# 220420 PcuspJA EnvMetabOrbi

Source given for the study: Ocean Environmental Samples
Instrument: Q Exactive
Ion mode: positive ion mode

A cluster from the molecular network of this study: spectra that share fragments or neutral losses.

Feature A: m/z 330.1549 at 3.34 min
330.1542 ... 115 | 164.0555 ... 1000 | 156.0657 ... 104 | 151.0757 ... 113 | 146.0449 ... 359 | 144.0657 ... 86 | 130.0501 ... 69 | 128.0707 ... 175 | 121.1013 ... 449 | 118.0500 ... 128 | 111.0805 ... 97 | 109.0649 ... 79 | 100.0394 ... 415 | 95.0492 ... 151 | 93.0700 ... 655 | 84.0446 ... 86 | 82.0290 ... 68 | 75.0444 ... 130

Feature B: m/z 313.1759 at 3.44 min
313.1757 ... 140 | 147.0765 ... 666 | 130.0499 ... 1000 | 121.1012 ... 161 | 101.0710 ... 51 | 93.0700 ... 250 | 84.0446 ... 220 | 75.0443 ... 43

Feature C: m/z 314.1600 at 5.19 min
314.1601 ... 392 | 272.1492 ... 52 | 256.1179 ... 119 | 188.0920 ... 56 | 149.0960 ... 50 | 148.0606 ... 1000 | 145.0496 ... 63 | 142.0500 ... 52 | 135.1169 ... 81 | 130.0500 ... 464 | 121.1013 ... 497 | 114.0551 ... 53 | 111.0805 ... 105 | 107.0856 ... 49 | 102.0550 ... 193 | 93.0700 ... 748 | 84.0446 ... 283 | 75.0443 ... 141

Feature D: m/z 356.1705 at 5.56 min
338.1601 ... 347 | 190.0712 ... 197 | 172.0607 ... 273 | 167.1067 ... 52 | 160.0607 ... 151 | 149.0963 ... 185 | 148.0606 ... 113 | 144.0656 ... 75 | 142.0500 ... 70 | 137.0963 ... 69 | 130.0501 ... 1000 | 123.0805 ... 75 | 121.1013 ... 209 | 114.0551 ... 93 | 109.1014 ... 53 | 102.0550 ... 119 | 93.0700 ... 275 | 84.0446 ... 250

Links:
A - C: 15.9949 (+O)
C - B: 0.9841 (+O -HN)
D - C: 42.0106 (+C2H2O)

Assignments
C: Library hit: CC(=CCNC(CCC(=O)O)C(=O)O)CCC=C(C)C(=O)O; C15H23NO6; [M+H]+.
A: Fragments: 164.0555 C5H10NO5+, 93.0700 C7H9+. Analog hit: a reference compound | CC(=CCNC(CCC(=O)O)C(=O)O)CCC=C(C)C(=O)O | [M+H]+ | delta +15.9949 | +O. 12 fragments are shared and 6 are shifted. That gives C15H23NO7 ([M+H]+). Likely change: an extra oxygen (hydroxylated or oxidized form). The link is tentative.
B: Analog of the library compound (CC(=CCNC(CCC(=O)O)C(=O)O)CCC=C(C)C(=O)O); mass difference -0.9840, +HN -O. 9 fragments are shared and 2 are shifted. Likely C15H24N2O5, observed as [M+H]+. Probably O replaced by NH (such as acid to amide); the site is not known.
D: Peaks explained: 338.1601 C17H24NO6+, 130.0501 C5H8NO3+, 93.0700 C7H9+. The ion is C17H26NO7+. Confidence 0.99.
